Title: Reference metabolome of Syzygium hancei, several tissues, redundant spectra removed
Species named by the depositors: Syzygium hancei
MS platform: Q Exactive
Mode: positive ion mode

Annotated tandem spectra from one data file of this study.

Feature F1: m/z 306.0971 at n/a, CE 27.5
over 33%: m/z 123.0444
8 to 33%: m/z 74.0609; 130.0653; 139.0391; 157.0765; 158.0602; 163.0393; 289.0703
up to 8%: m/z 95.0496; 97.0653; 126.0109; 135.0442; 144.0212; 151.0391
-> Ion formula C15H16NO6+; adduct and structure open. Confidence 1.00.
Assigned peaks: 95.0496: C6H7O+ | 97.0653: C6H9O+ | 123.0444: C7H7O2+ | 135.0442: C8H7O2+ | 139.0391: C7H7O3+ | 151.0391: C8H7O3+ | 158.0602: C10H8NO+ | 163.0393: C9H7O3+ | 289.0703: C15H13O6+ (NH3 lost)

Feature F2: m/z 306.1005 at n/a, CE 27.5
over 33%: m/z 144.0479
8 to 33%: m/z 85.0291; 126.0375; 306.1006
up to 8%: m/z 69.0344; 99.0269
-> C12H20NO6S+; most likely C12H19NO6S as [M+H]+. No structure assigned. Confidence 0.96.
Possible structures for C12H19NO6S [M+H]+ (probability): 0.21 Cc1ncsc1CCOC1OC(CO)C(O)C(O)C1O (in silico) | 0.03 Cc1csc(CCOC2OC(CO)C(O)C(O)C2O)n1 | 0.76 something else
Assigned peaks: 69.0344: C4H5O+ | 85.0291: C4H5O2+ | 99.0269: C5H7S+ | 126.0375: C6H8NS+ | 144.0479: C6H10NOS+ | 306.1006: precursor

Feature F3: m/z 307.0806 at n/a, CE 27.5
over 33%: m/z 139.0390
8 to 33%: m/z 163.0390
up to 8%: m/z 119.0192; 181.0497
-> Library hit: Epigallocatechin; C15H14O7; [M+H]+; Oc1cc(O)c2c(c1)OC(c1cc(O)c(O)c(O)c1)C(O)C2.
Assigned peaks: 139.0390: C7H7O3+ | 163.0390: C9H7O3+ | 181.0497: C9H9O4+ (*C1Oc2cc(O)cc(O)c2CC1O)

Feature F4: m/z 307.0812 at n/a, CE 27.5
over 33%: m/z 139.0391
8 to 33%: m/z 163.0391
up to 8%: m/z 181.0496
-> Level 2: Epigallocatechin | C15H14O7 | [M+H]+ | Oc1cc(O)c2c(c1)OC(c1cc(O)c(O)c(O)c1)C(O)C2.
Assigned peaks: 139.0391: C7H7O3+ | 163.0391: C9H7O3+ | 181.0496: C9H9O4+ (*C1Oc2cc(O)cc(O)c2CC1O)

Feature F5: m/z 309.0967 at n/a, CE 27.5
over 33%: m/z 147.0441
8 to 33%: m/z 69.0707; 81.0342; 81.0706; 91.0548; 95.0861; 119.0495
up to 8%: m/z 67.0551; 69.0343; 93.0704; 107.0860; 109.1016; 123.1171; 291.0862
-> Ion formula C15H17O7+; adduct and structure open. Confidence 1.00.
Assigned peaks: 67.0551: C5H7+ | 69.0343: C4H5O+ | 69.0707: C5H9+ | 81.0342: C5H5O+ | 81.0706: C6H9+ | 91.0548: C7H7+ | 93.0704: C7H9+ | 95.0861: C7H11+ | 107.0860: C8H11+ | 109.1016: C8H13+ | 119.0495: C8H7O+ | 147.0441: C9H7O2+ | 291.0862: C15H15O6+ (H2O lost)

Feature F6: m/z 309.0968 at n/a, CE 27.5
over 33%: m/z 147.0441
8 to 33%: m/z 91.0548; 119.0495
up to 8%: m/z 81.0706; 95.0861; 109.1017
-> Ion formula C15H17O7+; adduct and structure open. Confidence 1.00.
Assigned peaks: 81.0706: C6H9+ | 91.0548: C7H7+ | 95.0861: C7H11+ | 109.1017: C8H13+ | 119.0495: C8H7O+ | 147.0441: C9H7O2+

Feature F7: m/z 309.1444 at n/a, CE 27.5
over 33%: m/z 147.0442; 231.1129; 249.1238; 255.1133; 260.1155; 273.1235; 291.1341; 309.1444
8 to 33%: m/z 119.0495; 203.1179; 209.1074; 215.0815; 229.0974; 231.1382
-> C15H21N2O5+ fits the precursor and fragments; [M+H]+ of C15H20N2O5. Structure not assigned.
Assigned peaks: 119.0495: C8H7O+ | 147.0442: C9H7O2+ | 203.1179: C12H15N2O+ | 209.1074: C14H13N2+ | 215.0815: C12H11N2O2+ (C3H10O3 lost) | 229.0974: C13H13N2O2+ (C2H8O3 lost) | 231.1129: C13H15N2O2+ (C2H6O3 lost) | 249.1238: C13H17N2O3+ (C2H4O2 lost) | 255.1133: C15H15N2O2+ (3 H2O lost) | 260.1155: C14H16N2O3+• | 273.1235: C15H17N2O3+ (2 H2O lost) | 291.1341: C15H19N2O4+ (H2O lost) | 309.1444: precursor

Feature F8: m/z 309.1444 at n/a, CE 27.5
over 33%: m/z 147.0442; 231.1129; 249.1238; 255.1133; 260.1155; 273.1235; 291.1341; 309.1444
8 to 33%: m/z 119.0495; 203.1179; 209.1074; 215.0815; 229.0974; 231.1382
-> Level 4: C15H20N2O5 | [M+H]+.
Assigned peaks: 119.0495: C8H7O+ | 147.0442: C9H7O2+ | 203.1179: C12H15N2O+ | 209.1074: C14H13N2+ | 215.0815: C12H11N2O2+ (C3H10O3 lost) | 229.0974: C13H13N2O2+ (C2H8O3 lost) | 231.1129: C13H15N2O2+ (C2H6O3 lost) | 249.1238: C13H17N2O3+ (C2H4O2 lost) | 255.1133: C15H15N2O2+ (3 H2O lost) | 260.1155: C14H16N2O3+• | 273.1235: C15H17N2O3+ (2 H2O lost) | 291.1341: C15H19N2O4+ (H2O lost) | 309.1444: precursor

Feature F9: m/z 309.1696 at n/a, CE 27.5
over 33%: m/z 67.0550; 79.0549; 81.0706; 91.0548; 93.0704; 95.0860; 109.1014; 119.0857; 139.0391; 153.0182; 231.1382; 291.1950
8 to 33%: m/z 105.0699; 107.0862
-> Ion formula C17H25O5+; adduct and structure open. Confidence 0.99.
Assigned peaks: 67.0550: C5H7+ | 79.0549: C6H7+ | 81.0706: C6H9+ | 91.0548: C7H7+ | 93.0704: C7H9+ | 95.0860: C7H11+ | 105.0699: C8H9+ | 107.0862: C8H11+ | 109.1014: C8H13+ | 119.0857: C9H11+ | 139.0391: C7H7O3+ | 153.0182: C7H5O4+ | 231.1382: C15H19O2+ (C2H6O3 lost)

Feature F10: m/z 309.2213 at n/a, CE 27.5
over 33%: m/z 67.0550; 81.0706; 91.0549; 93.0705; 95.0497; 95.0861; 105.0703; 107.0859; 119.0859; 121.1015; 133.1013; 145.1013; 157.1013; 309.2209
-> Ion formula C22H29O+; adduct and structure open. Confidence 0.97.
Assigned peaks: 67.0550: C5H7+ | 81.0706: C6H9+ | 91.0549: C7H7+ | 93.0705: C7H9+ | 95.0497: C6H7O+ | 95.0861: C7H11+ | 105.0703: C8H9+ | 107.0859: C8H11+ | 119.0859: C9H11+ | 121.1015: C9H13+ | 133.1013: C10H13+ | 145.1013: C11H13+ | 157.1013: C12H13+ | 309.2209: precursor

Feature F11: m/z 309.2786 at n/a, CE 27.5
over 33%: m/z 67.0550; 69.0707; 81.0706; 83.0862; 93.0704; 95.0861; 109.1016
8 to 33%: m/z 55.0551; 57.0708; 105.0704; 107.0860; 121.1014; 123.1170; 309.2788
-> Ion formula C20H37O2+; adduct and structure open. Confidence 1.00.
Assigned peaks: 55.0551: C4H7+ | 57.0708: C4H9+ | 67.0550: C5H7+ | 69.0707: C5H9+ | 81.0706: C6H9+ | 83.0862: C6H11+ | 93.0704: C7H9+ | 95.0861: C7H11+ | 105.0704: C8H9+ | 107.0860: C8H11+ | 109.1016: C8H13+ | 121.1014: C9H13+ | 123.1170: C9H15+ | 309.2788: precursor

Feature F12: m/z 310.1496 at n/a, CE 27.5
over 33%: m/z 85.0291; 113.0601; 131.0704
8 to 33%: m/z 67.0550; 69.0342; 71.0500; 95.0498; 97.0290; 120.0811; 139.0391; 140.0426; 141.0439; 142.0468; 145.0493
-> C12H24NO8+; most likely C12H20O8 as [M+NH4]+. No structure assigned. Confidence 0.98.
Assigned peaks: 67.0550: C5H7+ | 69.0342: C4H5O+ | 71.0500: C4H7O+ | 85.0291: C4H5O2+ | 95.0498: C6H7O+ | 97.0290: C5H5O2+ | 113.0601: C6H9O2+ | 131.0704: C6H11O3+ | 139.0391: C7H7O3+ | 145.0493: C6H9O4+

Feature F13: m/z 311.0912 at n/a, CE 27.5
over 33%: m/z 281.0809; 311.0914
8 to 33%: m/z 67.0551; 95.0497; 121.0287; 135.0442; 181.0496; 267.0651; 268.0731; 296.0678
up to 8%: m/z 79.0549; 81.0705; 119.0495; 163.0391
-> C18H15O5+; most likely C18H14O5 as [M+H]+. No structure assigned. Confidence 0.95.
Assigned peaks: 67.0551: C5H7+ | 79.0549: C6H7+ | 81.0705: C6H9+ | 95.0497: C6H7O+ | 119.0495: C8H7O+ | 121.0287: C7H5O2+ | 135.0442: C8H7O2+ | 163.0391: C9H7O3+ | 181.0496: C9H9O4+ | 267.0651: C16H11O4+ (C2H4O lost) | 268.0731: C16H12O4+• | 281.0809: C17H13O4+ (CH2O lost) | 296.0678: C17H12O5+• | 311.0914: precursor

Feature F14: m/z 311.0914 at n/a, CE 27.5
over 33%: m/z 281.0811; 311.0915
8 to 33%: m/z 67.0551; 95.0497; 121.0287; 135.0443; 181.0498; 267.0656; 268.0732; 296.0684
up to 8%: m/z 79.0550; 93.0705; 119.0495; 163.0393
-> C18H15O5+; most likely C18H14O5 as [M+H]+. No structure assigned. Confidence 0.95.
Assigned peaks: 67.0551: C5H7+ | 79.0550: C6H7+ | 93.0705: C7H9+ | 95.0497: C6H7O+ | 119.0495: C8H7O+ | 121.0287: C7H5O2+ | 135.0443: C8H7O2+ | 163.0393: C9H7O3+ | 181.0498: C9H9O4+ | 267.0656: C16H11O4+ (C2H4O lost) | 268.0732: C16H12O4+• | 281.0811: C17H13O4+ (CH2O lost) | 296.0684: C17H12O5+• | 311.0915: precursor

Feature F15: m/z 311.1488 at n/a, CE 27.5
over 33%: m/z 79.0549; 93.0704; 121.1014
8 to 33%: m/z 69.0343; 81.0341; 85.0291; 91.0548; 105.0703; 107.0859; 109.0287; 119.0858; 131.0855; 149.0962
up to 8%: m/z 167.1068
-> Ion formula C16H23O6+; adduct and structure open. Confidence 0.99.
Assigned peaks: 69.0343: C4H5O+ | 79.0549: C6H7+ | 81.0341: C5H5O+ | 85.0291: C4H5O2+ | 91.0548: C7H7+ | 93.0704: C7H9+ | 105.0703: C8H9+ | 107.0859: C8H11+ | 109.0287: C6H5O2+ | 119.0858: C9H11+ | 121.1014: C9H13+ | 131.0855: C10H11+ | 149.0962: C10H13O+ | 167.1068: C10H15O2+

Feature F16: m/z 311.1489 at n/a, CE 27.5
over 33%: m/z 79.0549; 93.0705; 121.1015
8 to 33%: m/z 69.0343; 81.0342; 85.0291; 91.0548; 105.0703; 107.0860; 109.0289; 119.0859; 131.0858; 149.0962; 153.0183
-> Ion formula C16H23O6+; adduct and structure open. Confidence 0.99.
Assigned peaks: 69.0343: C4H5O+ | 79.0549: C6H7+ | 81.0342: C5H5O+ | 85.0291: C4H5O2+ | 91.0548: C7H7+ | 93.0705: C7H9+ | 105.0703: C8H9+ | 107.0860: C8H11+ | 109.0289: C6H5O2+ | 119.0859: C9H11+ | 121.1015: C9H13+ | 131.0858: C10H11+ | 149.0962: C10H13O+ | 153.0183: C7H5O4+

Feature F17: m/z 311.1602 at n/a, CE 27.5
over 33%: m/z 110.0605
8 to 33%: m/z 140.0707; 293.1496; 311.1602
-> Ion formula C15H23N2O5+; adduct and structure open. Confidence 0.98.
Assigned peaks: 110.0605: C6H8NO+ | 140.0707: C7H10NO2+ | 293.1496: C15H21N2O4+ (H2O lost) | 311.1602: precursor

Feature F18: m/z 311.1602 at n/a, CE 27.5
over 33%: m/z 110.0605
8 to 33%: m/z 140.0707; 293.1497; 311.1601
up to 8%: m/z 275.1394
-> Ion formula C15H23N2O5+; adduct and structure open. Confidence 0.98.
Assigned peaks: 110.0605: C6H8NO+ | 140.0707: C7H10NO2+ | 275.1394: C15H19N2O3+ (2 H2O lost) | 293.1497: C15H21N2O4+ (H2O lost) | 311.1601: precursor

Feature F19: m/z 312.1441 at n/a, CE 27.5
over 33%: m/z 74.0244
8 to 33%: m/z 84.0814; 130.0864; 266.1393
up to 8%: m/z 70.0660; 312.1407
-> C15H22NO6+; most likely C15H21NO6 as [M+H]+. No structure assigned. Confidence 0.95.
Possible structures for C15H21NO6 [M+H]+ (probability): 0.20 CC(C)CC(NC(Cc1ccc(O)c(O)c1)C(=O)O)C(=O)O | 0.07 Domoic acid, CC(=CC=CC(C)C(=O)O)C1CNC(C(=O)O)C1CC(=O)O | 0.73 something else
Assigned peaks: 70.0660: C4H8N+ | 74.0244: C2H4NO2+ | 84.0814: C5H10N+ | 130.0864: C6H12NO2+ | 266.1393: C14H20NO4+ (CH2O2 lost)

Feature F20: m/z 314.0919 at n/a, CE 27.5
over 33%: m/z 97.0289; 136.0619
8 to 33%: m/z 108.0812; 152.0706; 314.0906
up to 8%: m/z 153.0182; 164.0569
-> [M+H]+ of C11H15N5O4S. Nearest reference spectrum 5'-Deoxy-5'-(methylsulfinyl)adenosine, CS(=O)CC1OC(n2cnc3c(N)ncnc32)C(O)C1O; the fit is partial, so an isomer is as likely.
Assigned peaks: 97.0289: C5H5O2+ | 136.0619: C5H6N5+ | 152.0706: C8H10NO2+ | 164.0569: C6H6N5O+ | 314.0906: precursor

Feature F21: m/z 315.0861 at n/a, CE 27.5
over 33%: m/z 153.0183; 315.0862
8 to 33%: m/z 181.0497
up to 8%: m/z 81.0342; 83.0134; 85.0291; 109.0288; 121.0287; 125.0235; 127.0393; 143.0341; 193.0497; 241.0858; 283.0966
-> Ion formula C17H15O6+; adduct and structure open. Confidence 1.00.
Assigned peaks: 81.0342: C5H5O+ | 83.0134: C4H3O2+ | 85.0291: C4H5O2+ | 109.0288: C6H5O2+ | 121.0287: C7H5O2+ | 125.0235: C6H5O3+ | 127.0393: C6H7O3+ | 143.0341: C6H7O4+ | 153.0183: C7H5O4+ | 181.0497: C9H9O4+ | 193.0497: C10H9O4+ | 241.0858: C15H13O3+ (C2H2O3 lost) | 315.0862: precursor

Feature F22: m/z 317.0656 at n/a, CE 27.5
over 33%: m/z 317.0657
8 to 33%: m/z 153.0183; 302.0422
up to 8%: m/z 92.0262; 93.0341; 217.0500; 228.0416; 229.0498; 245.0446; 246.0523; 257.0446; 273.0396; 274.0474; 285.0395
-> Ion formula C16H13O7+; adduct and structure open. Confidence 1.00.
Assigned peaks: 92.0262: C6H4O+• | 93.0341: C6H5O+ | 153.0183: C7H5O4+ | 217.0500: C12H9O4+ | 228.0416: C13H8O4+• | 229.0498: C13H9O4+ (C3H4O3 lost) | 245.0446: C13H9O5+ (C3H4O2 lost) | 246.0523: C13H10O5+• | 257.0446: C14H9O5+ (C2H4O2 lost) | 273.0396: C14H9O6+ (C2H4O lost) | 274.0474: C14H10O6+• | 285.0395: C15H9O6+ (CH4O lost) | 302.0422: C15H10O7+• | 317.0657: precursor

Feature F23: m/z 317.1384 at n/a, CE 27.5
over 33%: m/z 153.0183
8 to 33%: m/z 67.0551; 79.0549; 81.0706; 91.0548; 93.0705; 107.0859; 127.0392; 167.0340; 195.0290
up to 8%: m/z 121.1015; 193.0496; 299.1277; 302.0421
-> Ion formula C18H21O5+; adduct and structure open. Confidence 0.99.
Assigned peaks: 67.0551: C5H7+ | 79.0549: C6H7+ | 81.0706: C6H9+ | 91.0548: C7H7+ | 93.0705: C7H9+ | 107.0859: C8H11+ | 121.1015: C9H13+ | 127.0392: C6H7O3+ | 153.0183: C7H5O4+ | 167.0340: C8H7O4+ | 193.0496: C10H9O4+ | 195.0290: C9H7O5+ | 299.1277: C18H19O4+ (H2O lost)

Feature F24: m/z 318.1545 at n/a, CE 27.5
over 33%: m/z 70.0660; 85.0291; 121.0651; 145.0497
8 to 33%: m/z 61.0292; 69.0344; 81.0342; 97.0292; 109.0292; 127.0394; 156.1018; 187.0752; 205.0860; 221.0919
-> Ion formula C14H24NO7+; adduct and structure open. Confidence 1.00.
Assigned peaks: 61.0292: C2H5O2+ | 69.0344: C4H5O+ | 81.0342: C5H5O+ | 85.0291: C4H5O2+ | 97.0292: C5H5O2+ | 109.0292: C6H5O2+ | 121.0651: C8H9O+ | 127.0394: C6H7O3+ | 145.0497: C6H9O4+ | 156.1018: C8H14NO2+ | 187.0752: C12H11O2+ | 205.0860: C12H13O3+

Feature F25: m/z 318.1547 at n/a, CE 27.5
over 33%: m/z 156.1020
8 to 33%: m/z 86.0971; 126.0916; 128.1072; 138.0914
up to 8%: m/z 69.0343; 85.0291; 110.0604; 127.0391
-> C14H24NO7+; most likely C14H23NO7 as [M+H]+. No structure assigned. Confidence 0.97.
Assigned peaks: 69.0343: C4H5O+ | 85.0291: C4H5O2+ | 86.0971: C5H12N+ | 110.0604: C6H8NO+ | 126.0916: C7H12NO+ | 127.0391: C6H7O3+ | 128.1072: C7H14NO+ | 138.0914: C8H12NO+ | 156.1020: C8H14NO2+

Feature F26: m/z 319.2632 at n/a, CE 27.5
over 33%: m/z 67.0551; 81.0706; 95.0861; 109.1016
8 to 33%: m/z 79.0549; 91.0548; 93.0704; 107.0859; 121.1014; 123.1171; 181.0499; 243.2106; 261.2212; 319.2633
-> Ion formula C21H35O2+; adduct and structure open. Confidence 1.00.
Assigned peaks: 67.0551: C5H7+ | 79.0549: C6H7+ | 81.0706: C6H9+ | 91.0548: C7H7+ | 93.0704: C7H9+ | 95.0861: C7H11+ | 107.0859: C8H11+ | 109.1016: C8H13+ | 121.1014: C9H13+ | 123.1171: C9H15+ | 243.2106: C18H27+ (C3H8O2 lost) | 261.2212: C18H29O+ (C3H6O lost) | 319.2633: precursor

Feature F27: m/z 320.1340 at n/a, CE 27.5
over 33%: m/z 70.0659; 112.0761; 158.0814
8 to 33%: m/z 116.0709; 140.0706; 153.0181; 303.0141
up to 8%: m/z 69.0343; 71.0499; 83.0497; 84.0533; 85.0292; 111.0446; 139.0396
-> C13H22NO8+; most likely C13H21NO8 as [M+H]+. No structure assigned. Confidence 0.95.
Possible structures for C13H21NO8 [M+H]+ (probability): 0.16 CC(=O)N1CCCC1C(=O)OC1OC(CO)C(O)C(O)C1O (in silico) | 0.84 something else
Assigned peaks: 69.0343: C4H5O+ | 70.0659: C4H8N+ | 71.0499: C4H7O+ | 83.0497: C5H7O+ | 85.0292: C4H5O2+ | 111.0446: C6H7O2+ | 112.0761: C6H10NO+ | 116.0709: C5H10NO2+ | 139.0396: C7H7O3+ | 140.0706: C7H10NO2+ | 153.0181: C7H5O4+ | 158.0814: C7H12NO3+

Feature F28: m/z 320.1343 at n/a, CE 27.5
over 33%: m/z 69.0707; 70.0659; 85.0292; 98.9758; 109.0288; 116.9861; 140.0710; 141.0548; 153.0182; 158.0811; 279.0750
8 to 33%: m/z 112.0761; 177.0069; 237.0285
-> C13H22NO8+; most likely C13H21NO8 as [M+H]+. No structure assigned. Confidence 0.91.
Assigned peaks: 69.0707: C5H9+ | 70.0659: C4H8N+ | 85.0292: C4H5O2+ | 109.0288: C6H5O2+ | 112.0761: C6H10NO+ | 140.0710: C7H10NO2+ | 141.0548: C7H9O3+ | 153.0182: C7H5O4+ | 158.0811: C7H12NO3+

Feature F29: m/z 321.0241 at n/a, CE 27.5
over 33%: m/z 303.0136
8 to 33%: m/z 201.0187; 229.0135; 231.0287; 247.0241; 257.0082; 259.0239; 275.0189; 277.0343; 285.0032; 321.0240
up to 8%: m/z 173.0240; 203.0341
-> Ion formula C14H9O9+; adduct and structure open. Confidence 1.00.
Assigned peaks: 203.0341: C11H7O4+ | 231.0287: C12H7O5+ (C2H2O4 lost) | 247.0241: C12H7O6+ (C2H2O3 lost) | 259.0239: C13H7O6+ (CH2O3 lost) | 275.0189: C13H7O7+ (CH2O2 lost) | 277.0343: C13H9O7+ (CO2 lost) | 321.0240: precursor

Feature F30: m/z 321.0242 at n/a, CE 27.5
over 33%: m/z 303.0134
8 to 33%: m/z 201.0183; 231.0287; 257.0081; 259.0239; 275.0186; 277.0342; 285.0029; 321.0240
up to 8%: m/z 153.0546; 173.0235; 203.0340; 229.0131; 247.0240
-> Ion formula C14H9O9+; adduct and structure open. Confidence 1.00.
Assigned peaks: 203.0340: C11H7O4+ | 231.0287: C12H7O5+ (C2H2O4 lost) | 247.0240: C12H7O6+ (C2H2O3 lost) | 259.0239: C13H7O6+ (CH2O3 lost) | 275.0186: C13H7O7+ (CH2O2 lost) | 277.0342: C13H9O7+ (CO2 lost) | 321.0240: precursor

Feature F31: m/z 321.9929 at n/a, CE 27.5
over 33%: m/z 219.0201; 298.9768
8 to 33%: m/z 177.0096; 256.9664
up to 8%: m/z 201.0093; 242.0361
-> No annotation.

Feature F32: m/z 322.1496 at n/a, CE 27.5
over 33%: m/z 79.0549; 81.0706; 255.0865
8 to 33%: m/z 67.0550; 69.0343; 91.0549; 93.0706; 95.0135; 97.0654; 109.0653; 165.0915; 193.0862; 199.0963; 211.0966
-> C13H24NO8+; most likely C13H20O8 as [M+NH4]+. No structure assigned. Confidence 0.99.
Assigned peaks: 67.0550: C5H7+ | 69.0343: C4H5O+ | 79.0549: C6H7+ | 81.0706: C6H9+ | 91.0549: C7H7+ | 93.0706: C7H9+ | 95.0135: C5H3O2+ | 97.0654: C6H9O+ | 109.0653: C7H9O+ | 165.0915: C10H13O2+ | 193.0862: C11H13O3+ | 199.0963: C10H15O4+ | 211.0966: C11H15O4+ | 255.0865: C12H15O6+ (CH9NO2 lost)

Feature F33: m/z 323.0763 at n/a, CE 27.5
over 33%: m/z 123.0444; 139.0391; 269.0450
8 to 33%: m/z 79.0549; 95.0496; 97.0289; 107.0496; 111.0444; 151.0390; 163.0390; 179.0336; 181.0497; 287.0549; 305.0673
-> C15H15O8+; most likely C15H14O8 as [M+H]+. No structure assigned. Confidence 0.98.
Possible structures for C15H14O8 [M+H]+ (probability): 0.06 O=C1C=C(C2Oc3cc(O)cc(O)c3CC2O)CC(C(=O)O)O1 | 0.04 2-(3,4-dihydroxyphenyl)-4H-chromene-2,3,3,5,7-pentol, Oc1cc(O)c2c(c1)OC(O)(c1ccc(O)c(O)c1)C(O)(O)C2 | 0.03 Leucodelphinidin, Oc1cc(O)c2c(c1)OC(c1cc(O)c(O)c(O)c1)C(O)C2O | 0.87 something else
Assigned peaks: 79.0549: C6H7+ | 95.0496: C6H7O+ | 97.0289: C5H5O2+ | 107.0496: C7H7O+ | 111.0444: C6H7O2+ | 123.0444: C7H7O2+ | 139.0391: C7H7O3+ | 151.0390: C8H7O3+ | 163.0390: C9H7O3+ | 179.0336: C9H7O4+ | 181.0497: C9H9O4+ | 269.0450: C15H9O5+ (3 H2O lost) | 287.0549: C15H11O6+ (2 H2O lost)
